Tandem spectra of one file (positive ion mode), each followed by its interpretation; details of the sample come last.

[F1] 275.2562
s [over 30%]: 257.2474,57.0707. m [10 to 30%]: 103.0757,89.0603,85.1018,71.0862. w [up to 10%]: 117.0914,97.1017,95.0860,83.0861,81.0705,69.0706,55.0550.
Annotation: Best formula C16H34O3 as [M+H]+; not identified further. RT 0.8 min.
Annotated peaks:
55.0550 C4H7+
57.0707 C4H9+
69.0706 C5H9+
71.0862 C5H11+
81.0705 C6H9+
83.0861 C6H11+
85.1018 C6H13+
95.0860 C7H11+
97.1017 C7H13+
103.0757 C5H11O2+
117.0914 C6H13O2+
257.2474 C16H33O2+ loss of H2O

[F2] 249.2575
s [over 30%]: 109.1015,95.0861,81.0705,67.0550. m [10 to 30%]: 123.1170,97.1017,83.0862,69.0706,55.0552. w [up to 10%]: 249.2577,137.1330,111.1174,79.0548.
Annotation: Composition C18H33+; not identified further. Estimated probability 1.00. RT 0.8 min.
Annotated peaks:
55.0552 C4H7+
67.0550 C5H7+
69.0706 C5H9+
79.0548 C6H7+
81.0705 C6H9+
83.0862 C6H11+
95.0861 C7H11+
97.1017 C7H13+
109.1015 C8H13+
111.1174 C8H15+
123.1170 C9H15+
137.1330 C10H17+
249.2577 C18H33+ precursor

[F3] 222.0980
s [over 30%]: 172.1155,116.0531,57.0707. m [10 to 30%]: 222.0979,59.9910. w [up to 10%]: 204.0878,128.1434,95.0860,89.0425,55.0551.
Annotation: Ion C9H20NOS2+, likely [M+H]+ of C9H19NOS2; structure open. Estimated probability 0.96. RT 0.8 min.
Possible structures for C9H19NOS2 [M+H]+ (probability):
0.59 hydroxy N,N-dibutylcarbamodithioate, CCCCN(CCCC)C(=S)SO
0.41 none of these
Annotated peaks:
55.0551 C4H7+
57.0707 C4H9+
59.9910 CH2NS+
89.0425 C4H9S+
95.0860 C7H11+
116.0531 C5H10NS+
128.1434 C8H18N+ loss of CH2OS2
172.1155 C9H18NS+ loss of H2OS
204.0878 C9H18NS2+ loss of H2O
222.0979 C9H20NOS2+ precursor

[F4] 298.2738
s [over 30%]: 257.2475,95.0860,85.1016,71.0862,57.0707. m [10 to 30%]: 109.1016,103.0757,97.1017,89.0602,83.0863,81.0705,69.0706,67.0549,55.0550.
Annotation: Composition C18H36NO2+; not identified further. Estimated probability 1.00. RT 0.8 min.
Annotated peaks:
55.0550 C4H7+
57.0707 C4H9+
67.0549 C5H7+
69.0706 C5H9+
71.0862 C5H11+
81.0705 C6H9+
83.0863 C6H11+
85.1016 C6H13+
95.0860 C7H11+
97.1017 C7H13+
103.0757 C5H11O2+
109.1016 C8H13+
257.2475 C16H33O2+ loss of C2H3N

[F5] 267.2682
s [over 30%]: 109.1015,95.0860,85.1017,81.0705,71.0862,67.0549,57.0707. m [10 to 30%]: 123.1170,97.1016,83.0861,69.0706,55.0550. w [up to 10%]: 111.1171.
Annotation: Composition C18H35O+; not identified further. Estimated probability 1.00. RT 0.8 min.
Annotated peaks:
55.0550 C4H7+
57.0707 C4H9+
67.0549 C5H7+
69.0706 C5H9+
71.0862 C5H11+
81.0705 C6H9+
83.0861 C6H11+
85.1017 C6H13+
95.0860 C7H11+
97.1016 C7H13+
109.1015 C8H13+
111.1171 C8H15+
123.1170 C9H15+

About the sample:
Instrument: Q Exactive
Study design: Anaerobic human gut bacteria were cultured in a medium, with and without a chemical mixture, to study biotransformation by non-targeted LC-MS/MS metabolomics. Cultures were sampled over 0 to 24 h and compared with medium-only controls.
Run type: blank
Method: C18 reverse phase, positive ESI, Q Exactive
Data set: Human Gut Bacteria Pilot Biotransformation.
Keywords: biotransformation, hamburger
